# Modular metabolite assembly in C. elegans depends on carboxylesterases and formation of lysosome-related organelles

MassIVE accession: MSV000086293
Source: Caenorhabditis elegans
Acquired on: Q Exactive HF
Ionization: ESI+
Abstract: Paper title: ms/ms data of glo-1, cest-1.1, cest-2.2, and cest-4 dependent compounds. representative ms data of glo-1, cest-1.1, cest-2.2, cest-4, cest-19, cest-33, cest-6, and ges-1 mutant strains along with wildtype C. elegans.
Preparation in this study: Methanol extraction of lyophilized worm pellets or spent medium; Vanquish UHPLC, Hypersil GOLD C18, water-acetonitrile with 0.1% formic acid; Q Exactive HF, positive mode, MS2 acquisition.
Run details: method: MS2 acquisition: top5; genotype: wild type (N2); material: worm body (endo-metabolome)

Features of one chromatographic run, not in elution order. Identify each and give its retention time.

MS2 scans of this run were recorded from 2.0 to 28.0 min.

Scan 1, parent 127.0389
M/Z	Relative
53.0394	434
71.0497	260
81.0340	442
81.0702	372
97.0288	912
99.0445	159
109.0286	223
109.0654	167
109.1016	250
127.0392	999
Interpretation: Composition C6H7O3+; not identified further. Confidence 1.00. RT 10.5 min.
Peak formulas, by exact mass: 53.0394 = C4H5+ (C2H2O3 lost) | 71.0497 = C4H7O+ (C2O2 lost) | 81.0340 = C5H5O+ (CH2O2 lost) | 97.0288 = C5H5O2+ (CH2O lost) | 99.0445 = C5H7O2+ (CO lost) | 109.0286 = C6H5O2+ (H2O lost) | 127.0392 = C6H7O3+ precursor

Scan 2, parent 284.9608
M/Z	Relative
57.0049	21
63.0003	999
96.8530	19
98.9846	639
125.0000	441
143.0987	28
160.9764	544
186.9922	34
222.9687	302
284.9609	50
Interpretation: Ion C6H13Cl3O4P+, likely [M+H]+ of C6H12Cl3O4P; structure open. Class: Organic phosphoric acids and derivatives. Confidence 0.99. RT 10.6 min.
Peak formulas, by exact mass: 222.9687 = C4H10Cl2O4P+ (C2H3Cl lost) | 284.9609 = C6H13Cl3O4P+ precursor
Chance of each structure for C6H12Cl3O4P [M+H]+: 0.36 Tris(2-chloroethyl) phosphate, O=P(OCCCl)(OCCCl)OCCCl | 0.64 other

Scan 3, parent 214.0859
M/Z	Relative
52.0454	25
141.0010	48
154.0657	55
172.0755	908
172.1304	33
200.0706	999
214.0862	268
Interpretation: Ion C13H12NO2+, likely [M+H]+ of C13H11NO2; structure open. Confidence 0.99. RT 11.0 min.
Peak formulas, by exact mass: 154.0657 = C11H8N+ (C2H4O2 lost) | 172.0755 = C11H10NO+ (C2H2O lost) | 200.0706 = C12H10NO2+ (CH2 lost) | 214.0862 = C13H12NO2+ precursor
Chance of each structure for C13H11NO2 [M+H]+: 0.13 methyl 5-phenylpyridine-2-carboxylate, COC(=O)c1ccc(-c2ccccc2)cn1 | 0.07 methyl 4-phenylpyridine-2-carboxylate, COC(=O)c1cc(-c2ccccc2)ccn1 | 0.04 methyl (4E)-4-benzylidenepyrrole-2-carboxylate, COC(=O)C1=CC(=Cc2ccccc2)C=N1 | 0.76 other

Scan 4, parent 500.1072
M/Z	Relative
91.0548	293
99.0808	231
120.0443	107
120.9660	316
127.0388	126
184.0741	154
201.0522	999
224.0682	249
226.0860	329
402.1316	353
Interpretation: Ion C22H24NNaO9P+, likely [M+Na]+ of C22H24NO9P; structure open. This ion alone may not settle the call. Confidence 0.93. RT 11.1 min.
Peak formulas, by exact mass: 91.0548 = C7H7+ | 99.0808 = C6H11O+ | 120.0443 = C7H6NO+ | 127.0388 = C6H7O3+ | 402.1316 = C22H21NNaO5+ (H3PO4 lost)

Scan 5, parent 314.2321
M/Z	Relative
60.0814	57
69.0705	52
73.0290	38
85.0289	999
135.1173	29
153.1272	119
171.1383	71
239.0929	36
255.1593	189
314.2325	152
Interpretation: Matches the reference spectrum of CAR 10:1: C17H32NO4, ion [M]+. Belongs to acylcarnitine. RT 11.0 min.
Peak formulas, by exact mass: 60.0814 = C3H10N+ | 85.0289 = C4H5O2+ | 135.1173 = C10H15+ | 153.1272 = C10H17O+ | 255.1593 = C14H23O4+ (C3H9N lost) | 314.2325 = C17H32NO4+ precursor

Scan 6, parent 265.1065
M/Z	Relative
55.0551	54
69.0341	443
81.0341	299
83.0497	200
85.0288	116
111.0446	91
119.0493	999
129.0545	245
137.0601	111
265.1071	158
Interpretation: Composition C14H17O5+; not identified further. Class: Benzene and substituted derivatives. Confidence 1.00. RT 11.7 min.
Peak formulas, by exact mass: 55.0551 = C4H7+ | 69.0341 = C4H5O+ | 81.0341 = C5H5O+ | 83.0497 = C5H7O+ | 85.0288 = C4H5O2+ | 111.0446 = C6H7O2+ | 119.0493 = C8H7O+ | 129.0545 = C6H9O3+ | 137.0601 = C8H9O2+ | 265.1071 = C14H17O5+ precursor

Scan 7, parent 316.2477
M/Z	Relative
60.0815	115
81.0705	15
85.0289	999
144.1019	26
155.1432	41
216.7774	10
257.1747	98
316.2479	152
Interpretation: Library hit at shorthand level: CAR 10:0 | C17H33NO4 | [M+H]+. The spectrum gives chain length, not branching or attachment site. Belongs to acylcarnitine. RT 11.9 min.
Peak formulas, by exact mass: 60.0815 = C3H10N+ | 81.0705 = C6H9+ | 85.0289 = C4H5O2+ | 144.1019 = C7H14NO2+ | 155.1432 = C10H19O+ | 257.1747 = C14H25O4+ (C3H9N lost) | 316.2479 = C17H34NO4+ precursor

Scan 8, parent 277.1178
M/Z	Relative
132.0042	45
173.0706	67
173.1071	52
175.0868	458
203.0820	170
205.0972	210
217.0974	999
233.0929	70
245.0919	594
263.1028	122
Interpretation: Ion C14H17N2O4+, likely [M+H]+ of C14H16N2O4; structure open. Confidence 0.90. RT 11.0 min.
Peak formulas, by exact mass: 173.0706 = C10H9N2O+ | 173.1071 = C11H13N2+ | 175.0868 = C10H11N2O+ | 203.0820 = C11H11N2O2+ (C3H6O2 lost) | 205.0972 = C11H13N2O2+ (C3H4O2 lost) | 217.0974 = C12H13N2O2+ (C2H4O2 lost) | 233.0929 = C12H13N2O3+ (C2H4O lost) | 263.1028 = C13H15N2O4+ (CH2 lost)

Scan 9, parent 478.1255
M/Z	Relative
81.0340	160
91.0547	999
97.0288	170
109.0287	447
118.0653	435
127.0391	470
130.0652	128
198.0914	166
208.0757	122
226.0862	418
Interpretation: Ion C22H25NO9P+, likely [M+H]+ of C22H24NO9P; structure open. Class: Indoles and derivatives. Confidence 1.00. RT 11.1 min.
Peak formulas, by exact mass: 81.0340 = C5H5O+ | 91.0547 = C7H7+ | 97.0288 = C5H5O2+ | 109.0287 = C6H5O2+ | 118.0653 = C8H8N+ | 127.0391 = C6H7O3+ | 130.0652 = C9H8N+ | 198.0914 = C13H12NO+ | 208.0757 = C14H10NO+ | 226.0862 = C14H12NO2+
Chance of each structure for C22H24NO9P [M+H]+: 0.15 O=C(Cc1ccccc1)OCC1OC(n2ccc3ccccc32)C(O)C(OP(=O)(O)O)C1O (in silico) | 0.09 O=C(Cc1ccccc1)OC1C(OP(=O)(O)O)C(O)C(CO)OC1n1ccc2ccccc21 | 0.76 other

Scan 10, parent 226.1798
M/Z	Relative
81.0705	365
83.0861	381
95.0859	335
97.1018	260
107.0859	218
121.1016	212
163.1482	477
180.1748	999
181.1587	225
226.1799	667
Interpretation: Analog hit: FA 13:1;O2 | [M+H-H2O]+ | delta -0.9840 | +HN -O. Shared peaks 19, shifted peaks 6. Ion formula C13H24NO2+. Likely change: O replaced by NH (such as acid to amide). Treat the relationship as a lead only. RT 10.7 min.
Peak formulas, by exact mass: 81.0705 = C6H9+ | 83.0861 = C6H11+ | 95.0859 = C7H11+ | 97.1018 = C7H13+ | 107.0859 = C8H11+ | 121.1016 = C9H13+ | 163.1482 = C12H19+ (CH5NO2 lost) | 180.1748 = C12H22N+ (CH2O2 lost) | 181.1587 = C12H21O+ (CH3NO lost) | 226.1799 = C13H24NO2+ precursor

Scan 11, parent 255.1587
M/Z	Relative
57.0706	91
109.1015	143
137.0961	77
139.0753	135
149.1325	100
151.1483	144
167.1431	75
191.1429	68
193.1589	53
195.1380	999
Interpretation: Ion C14H23O4+, likely [M+H]+ of C14H22O4; structure open. Confidence 0.91. RT 12.0 min.
Peak formulas, by exact mass: 57.0706 = C4H9+ | 109.1015 = C8H13+ | 137.0961 = C9H13O+ | 139.0753 = C8H11O2+ | 149.1325 = C11H17+ | 151.1483 = C11H19+ | 167.1431 = C11H19O+ (C3H4O3 lost) | 191.1429 = C13H19O+ (CH2O2 + H2O lost) | 193.1589 = C13H21O+ (CH2O3 lost) | 195.1380 = C12H19O2+ (C2H4O2 lost)

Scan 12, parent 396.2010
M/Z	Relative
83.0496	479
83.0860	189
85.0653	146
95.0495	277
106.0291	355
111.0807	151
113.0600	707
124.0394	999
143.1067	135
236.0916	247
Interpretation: Best ion formula, uncertain: C20H30NO7+. Confidence 0.51. RT 11.2 min.
Peak formulas, by exact mass: 83.0496 = C5H7O+ | 83.0860 = C6H11+ | 85.0653 = C5H9O+ | 95.0495 = C6H7O+ | 111.0807 = C7H11O+ | 113.0600 = C6H9O2+ | 143.1067 = C8H15O2+ | 236.0916 = C12H14NO4+

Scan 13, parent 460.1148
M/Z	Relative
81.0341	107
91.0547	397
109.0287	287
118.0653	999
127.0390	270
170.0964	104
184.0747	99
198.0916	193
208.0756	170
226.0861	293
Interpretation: Composition C22H23NO8P+; not identified further. This ion alone may not settle the call. Confidence 0.95. RT 11.1 min.
Peak formulas, by exact mass: 81.0341 = C5H5O+ | 91.0547 = C7H7+ | 109.0287 = C6H5O2+ | 118.0653 = C8H8N+ | 127.0390 = C6H7O3+ | 170.0964 = C12H12N+ | 198.0916 = C13H12NO+ | 208.0756 = C14H10NO+ | 226.0861 = C14H12NO2+

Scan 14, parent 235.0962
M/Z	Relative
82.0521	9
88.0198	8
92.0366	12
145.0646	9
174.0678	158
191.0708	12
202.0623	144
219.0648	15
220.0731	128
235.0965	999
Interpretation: Ion C13H15O4+, likely [M+H]+ of C13H14O4; structure open. Confidence 0.99. RT 11.8 min.
Peak formulas, by exact mass: 145.0646 = C10H9O+ (C3H6O3 lost) | 174.0678 = C11H10O2+• | 191.0708 = C11H11O3+ (C2H4O lost) | 202.0623 = C12H10O3+• | 220.0731 = C12H12O4+• | 235.0965 = C13H15O4+ precursor

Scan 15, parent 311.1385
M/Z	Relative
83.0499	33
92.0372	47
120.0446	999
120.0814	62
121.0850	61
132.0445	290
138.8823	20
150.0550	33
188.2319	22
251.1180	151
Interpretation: Ion C18H19N2O3+, likely [M+H]+ of C18H18N2O3; structure open. Confidence 0.71. RT 11.5 min.
Peak formulas, by exact mass: 120.0446 = C7H6NO+ | 120.0814 = C8H10N+ | 132.0445 = C8H6NO+ | 251.1180 = C16H15N2O+ (C2H4O2 lost)

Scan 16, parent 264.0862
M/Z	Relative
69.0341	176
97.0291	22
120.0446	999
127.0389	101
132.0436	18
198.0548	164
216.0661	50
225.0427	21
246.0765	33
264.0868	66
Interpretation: Best ion formula, uncertain: C13H14NO5+. Confidence 0.86. RT 10.7 min.
Peak formulas, by exact mass: 69.0341 = C4H5O+ | 120.0446 = C7H6NO+ | 127.0389 = C6H7O3+ | 198.0548 = C12H8NO2+ (CH6O3 lost) | 216.0661 = C12H10NO3+ (CH4O2 lost) | 264.0868 = C13H14NO5+ precursor

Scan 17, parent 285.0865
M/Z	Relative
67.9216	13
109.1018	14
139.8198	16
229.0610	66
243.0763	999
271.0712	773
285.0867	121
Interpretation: Ion C15H13N2O4+, likely [M+H]+ of C15H12N2O4; structure open. Confidence 0.98. RT 11.4 min.
Peak formulas, by exact mass: 229.0610 = C12H9N2O3+ (C3H4O lost) | 243.0763 = C13H11N2O3+ (C2H2O lost) | 285.0867 = C15H13N2O4+ precursor
Chance of each structure for C15H12N2O4 [M+H]+: 0.37 dimethyl 9H-pyrido[3,4-b]indole-1,3-dicarboxylate, COC(=O)c1cc2c([nH]c3ccccc32)c(C(=O)OC)n1 | 0.09 methyl 4-acetyloxy-9H-pyrido[3,4-b]indole-1-carboxylate, COC(=O)c1ncc(OC(C)=O)c2c1[nH]c1ccccc12 | 0.03 methyl 6-methoxy-1-oxo-4H-4,7-phenanthroline-3-carboxylate, COC(=O)c1cc(=O)c2c(cc(OC)c3ncccc32)[nH]1 | 0.51 other

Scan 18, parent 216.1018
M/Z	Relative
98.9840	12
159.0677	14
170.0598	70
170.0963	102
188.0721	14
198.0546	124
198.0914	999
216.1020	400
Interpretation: Ion C13H14NO2+, likely [M+H]+ of C13H13NO2; structure open. Confidence 0.98. RT 10.7 min.
Peak formulas, by exact mass: 170.0598 = C11H8NO+ (C2H6O lost) | 170.0963 = C12H12N+ (CH2O2 lost) | 198.0914 = C13H12NO+ (H2O lost) | 216.1020 = C13H14NO2+ precursor

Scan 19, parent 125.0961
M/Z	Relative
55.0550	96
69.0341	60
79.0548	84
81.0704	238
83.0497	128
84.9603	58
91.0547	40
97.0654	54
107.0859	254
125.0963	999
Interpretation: Composition C8H13O+; not identified further. Confidence 0.99. RT 10.6 min.
Peak formulas, by exact mass: 55.0550 = C4H7+ (C4H6O lost) | 69.0341 = C4H5O+ (C4H8 lost) | 79.0548 = C6H7+ (C2H6O lost) | 81.0704 = C6H9+ (C2H4O lost) | 83.0497 = C5H7O+ (C3H6 lost) | 91.0547 = C7H7+ (CH6O lost) | 97.0654 = C6H9O+ (C2H4 lost) | 107.0859 = C8H11+ (H2O lost) | 125.0963 = C8H13O+ precursor

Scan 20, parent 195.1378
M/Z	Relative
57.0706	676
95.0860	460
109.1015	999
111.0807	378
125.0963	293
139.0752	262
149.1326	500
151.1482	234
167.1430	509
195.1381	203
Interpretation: Composition C12H19O2+; not identified further. Confidence 1.00. RT 12.0 min.
Peak formulas, by exact mass: 57.0706 = C4H9+ | 95.0860 = C7H11+ | 109.1015 = C8H13+ (C4H6O2 lost) | 111.0807 = C7H11O+ (C5H8O lost) | 125.0963 = C8H13O+ (C4H6O lost) | 139.0752 = C8H11O2+ (C4H8 lost) | 149.1326 = C11H17+ (CH2O2 lost) | 151.1482 = C11H19+ (CO2 lost) | 167.1430 = C11H19O+ (CO lost) | 195.1381 = C12H19O2+ precursor

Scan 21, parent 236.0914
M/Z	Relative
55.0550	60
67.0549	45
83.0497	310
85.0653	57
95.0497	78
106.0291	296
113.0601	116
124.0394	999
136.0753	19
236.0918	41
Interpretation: Composition C12H14NO4+; not identified further. Confidence 0.99. RT 11.2 min.
Peak formulas, by exact mass: 55.0550 = C4H7+ | 67.0549 = C5H7+ | 83.0497 = C5H7O+ | 85.0653 = C5H9O+ | 95.0497 = C6H7O+ | 106.0291 = C6H4NO+ | 113.0601 = C6H9O2+ | 124.0394 = C6H6NO2+ | 236.0918 = C12H14NO4+ precursor

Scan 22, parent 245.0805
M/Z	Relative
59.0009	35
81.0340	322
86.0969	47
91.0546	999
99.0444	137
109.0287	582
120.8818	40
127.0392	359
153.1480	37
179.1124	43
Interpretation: Ion C14H13O4+, likely [M+H]+ of C14H12O4; structure open. Confidence 0.94. RT 11.1 min.
Peak formulas, by exact mass: 81.0340 = C5H5O+ | 91.0546 = C7H7+ | 99.0444 = C5H7O2+ | 109.0287 = C6H5O2+ | 127.0392 = C6H7O3+
Chance of each structure for C14H12O4 [M+H]+: 0.15 (3,4-dihydroxyphenyl) 2-phenylacetate, O=C(Cc1ccccc1)Oc1ccc(O)c(O)c1 | 0.08 (2,3-dihydroxyphenyl) 2-phenylacetate, O=C(Cc1ccccc1)Oc1cccc(O)c1O | 0.05 (2,4-dihydroxyphenyl) 2-phenylacetate, O=C(Cc1ccccc1)Oc1ccc(O)cc1O | 0.72 other

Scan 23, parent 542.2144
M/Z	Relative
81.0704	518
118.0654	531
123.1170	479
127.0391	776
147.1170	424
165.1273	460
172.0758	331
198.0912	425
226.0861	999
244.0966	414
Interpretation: Level 4: C25H28FN7O6 | [M+H]+. RT 11.3 min.
Peak formulas, by exact mass: 81.0704 = C6H9+ | 118.0654 = C8H8N+ | 123.1170 = C9H15+ | 127.0391 = C6H7O3+ | 147.1170 = C11H15+ | 172.0758 = C11H10NO+ | 244.0966 = C7H11FN7O2+

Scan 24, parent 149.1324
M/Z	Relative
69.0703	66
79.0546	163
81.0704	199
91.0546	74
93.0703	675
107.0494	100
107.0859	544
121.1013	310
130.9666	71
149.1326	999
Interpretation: Composition C11H17+; not identified further. Confidence 1.00. RT 10.8 min.
Peak formulas, by exact mass: 69.0703 = C5H9+ (C6H8 lost) | 79.0546 = C6H7+ (C5H10 lost) | 81.0704 = C6H9+ (C5H8 lost) | 91.0546 = C7H7+ (C4H10 lost) | 93.0703 = C7H9+ (C4H8 lost) | 107.0859 = C8H11+ (C3H6 lost) | 121.1013 = C9H13+ (C2H4 lost) | 149.1326 = C11H17+ precursor

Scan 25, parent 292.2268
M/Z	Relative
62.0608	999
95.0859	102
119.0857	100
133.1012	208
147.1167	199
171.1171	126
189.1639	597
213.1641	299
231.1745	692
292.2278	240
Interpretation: Level 3: NAE 16:4 | C18H29NO2 | [M+H]+. The chain is known only by its carbons and double bonds. RT 11.4 min.
Peak formulas, by exact mass: 62.0608 = C2H8NO+ | 95.0859 = C7H11+ | 119.0857 = C9H11+ | 133.1012 = C10H13+ | 147.1167 = C11H15+ | 189.1639 = C14H21+ | 213.1641 = C16H21+ (C2H9NO2 lost) | 231.1745 = C16H23O+ (C2H7NO lost) | 292.2278 = C18H30NO2+ precursor

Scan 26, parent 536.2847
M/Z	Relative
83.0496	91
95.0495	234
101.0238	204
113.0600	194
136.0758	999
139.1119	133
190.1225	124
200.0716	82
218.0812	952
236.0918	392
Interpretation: Composition C28H42NO9+; not identified further. Class: Fatty Acyls. Confidence 0.92. RT 11.6 min.
Peak formulas, by exact mass: 83.0496 = C5H7O+ | 95.0495 = C6H7O+ | 101.0238 = C4H5O3+ | 113.0600 = C6H9O2+ | 136.0758 = C8H10NO+ | 139.1119 = C9H15O+ | 190.1225 = C12H16NO+ | 200.0716 = C12H10NO2+ | 218.0812 = C12H12NO3+ | 236.0918 = C12H14NO4+

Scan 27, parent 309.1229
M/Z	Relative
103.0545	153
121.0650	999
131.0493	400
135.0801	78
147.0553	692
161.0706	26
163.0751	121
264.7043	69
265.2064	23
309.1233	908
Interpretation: Ion C18H17N2O3+, likely [M+H]+ of C18H16N2O3; structure open. Confidence 0.80. RT 11.9 min.
Peak formulas, by exact mass: 103.0545 = C8H7+ | 121.0650 = C8H9O+ | 131.0493 = C9H7O+ | 135.0801 = C9H11O+ | 147.0553 = C8H7N2O+ | 163.0751 = C10H11O2+ | 309.1233 = C18H17N2O3+ precursor
Chance of each structure for C18H16N2O3 [M+H]+: 0.16 COC(=O)C(Cc1ccccc1)n1cnc2ccccc2c1=O (in silico) | 0.84 other

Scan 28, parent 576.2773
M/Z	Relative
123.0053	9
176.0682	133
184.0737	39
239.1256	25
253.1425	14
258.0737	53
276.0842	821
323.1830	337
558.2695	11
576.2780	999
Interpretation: Ion C28H43NNaO10+, likely [M+Na]+ of C28H43NO10; structure open. Class: Fatty Acyls. Confidence 0.93. RT 11.6 min.
Peak formulas, by exact mass: 176.0682 = C8H11NNaO2+ | 184.0737 = C10H11NNaO+ | 258.0737 = C12H13NNaO4+ | 276.0842 = C11H16O8+• | 323.1830 = C16H28NaO5+ | 576.2780 = C28H43NNaO10+ precursor

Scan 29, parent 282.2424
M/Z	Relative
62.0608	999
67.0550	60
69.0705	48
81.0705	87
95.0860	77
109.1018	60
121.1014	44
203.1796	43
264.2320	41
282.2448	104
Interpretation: [M+H]+ of NAE 15:2, C17H31NO2 (rule-based lipid annotation). The chain is known only by its carbons and double bonds. RT 11.4 min.
Peak formulas, by exact mass: 62.0608 = C2H8NO+ | 67.0550 = C5H7+ | 69.0705 = C5H9+ | 81.0705 = C6H9+ | 95.0860 = C7H11+ | 109.1018 = C8H13+ | 121.1014 = C9H13+ | 203.1796 = C15H23+ (C2H9NO2 lost) | 282.2448 = C17H32NO2+ precursor

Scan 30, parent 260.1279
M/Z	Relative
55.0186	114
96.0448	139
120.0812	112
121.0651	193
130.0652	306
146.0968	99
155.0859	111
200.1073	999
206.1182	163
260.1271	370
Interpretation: Composition C15H18NO3+; not identified further. Confidence 0.99. RT 11.4 min.
Peak formulas, by exact mass: 55.0186 = C3H3O+ | 96.0448 = C5H6NO+ | 120.0812 = C8H10N+ | 121.0651 = C8H9O+ | 130.0652 = C9H8N+ | 146.0968 = C10H12N+ | 155.0859 = C12H11+ | 200.1073 = C13H14NO+ (C2H4O2 lost) | 206.1182 = C12H16NO2+ (C3H2O lost) | 260.1271 = C15H18NO3+ precursor

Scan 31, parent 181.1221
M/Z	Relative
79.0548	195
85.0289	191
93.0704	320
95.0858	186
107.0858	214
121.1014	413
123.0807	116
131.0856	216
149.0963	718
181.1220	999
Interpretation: Composition C11H17O2+; not identified further. Confidence 1.00. RT 11.6 min.
Peak formulas, by exact mass: 79.0548 = C6H7+ | 85.0289 = C4H5O2+ (C7H12 lost) | 93.0704 = C7H9+ (C4H8O2 lost) | 95.0858 = C7H11+ (C4H6O2 lost) | 107.0858 = C8H11+ (C3H6O2 lost) | 121.1014 = C9H13+ (C2H4O2 lost) | 123.0807 = C8H11O+ (C3H6O lost) | 131.0856 = C10H11+ (CH6O2 lost) | 149.0963 = C10H13O+ (CH4O lost) | 181.1220 = C11H17O2+ precursor

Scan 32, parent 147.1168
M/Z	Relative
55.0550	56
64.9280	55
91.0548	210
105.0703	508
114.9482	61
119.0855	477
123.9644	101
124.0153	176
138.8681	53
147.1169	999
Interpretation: Composition C11H15+; not identified further. Confidence 1.00. RT 11.5 min.
Peak formulas, by exact mass: 55.0550 = C4H7+ (C7H8 lost) | 91.0548 = C7H7+ (C4H8 lost) | 105.0703 = C8H9+ (C3H6 lost) | 119.0855 = C9H11+ (C2H4 lost) | 147.1169 = C11H15+ precursor

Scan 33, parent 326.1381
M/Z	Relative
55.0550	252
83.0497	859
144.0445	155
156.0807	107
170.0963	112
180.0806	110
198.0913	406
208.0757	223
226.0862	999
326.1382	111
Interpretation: Composition C19H20NO4+; not identified further. Confidence 0.90. RT 10.5 min.
Peak formulas, by exact mass: 55.0550 = C4H7+ | 83.0497 = C5H7O+ | 144.0445 = C9H6NO+ | 156.0807 = C11H10N+ | 170.0963 = C12H12N+ | 180.0806 = C13H10N+ | 198.0913 = C13H12NO+ | 208.0757 = C14H10NO+ | 226.0862 = C14H12NO2+ | 326.1382 = C19H20NO4+ precursor

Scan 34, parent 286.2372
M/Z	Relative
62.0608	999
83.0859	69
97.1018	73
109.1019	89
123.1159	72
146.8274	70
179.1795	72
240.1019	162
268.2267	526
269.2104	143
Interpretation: Ion C16H32NO3+, likely [M+H]+ of C16H31NO3; structure open. Class: Organonitrogen compounds. Confidence 0.95. RT 11.6 min.
Peak formulas, by exact mass: 62.0608 = C2H8NO+ | 83.0859 = C6H11+ | 97.1018 = C7H13+ | 109.1019 = C8H13+ | 179.1795 = C13H23+

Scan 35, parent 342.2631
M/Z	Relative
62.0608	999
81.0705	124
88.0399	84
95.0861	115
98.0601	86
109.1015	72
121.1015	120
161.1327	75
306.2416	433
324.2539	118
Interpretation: Composition C19H36NO4+; not identified further. Confidence 0.99. RT 11.8 min.
Peak formulas, by exact mass: 62.0608 = C2H8NO+ | 81.0705 = C6H9+ | 88.0399 = C3H6NO2+ | 95.0861 = C7H11+ | 98.0601 = C5H8NO+ | 109.1015 = C8H13+ | 121.1015 = C9H13+ | 161.1327 = C12H17+ | 324.2539 = C19H34NO3+ (H2O lost)
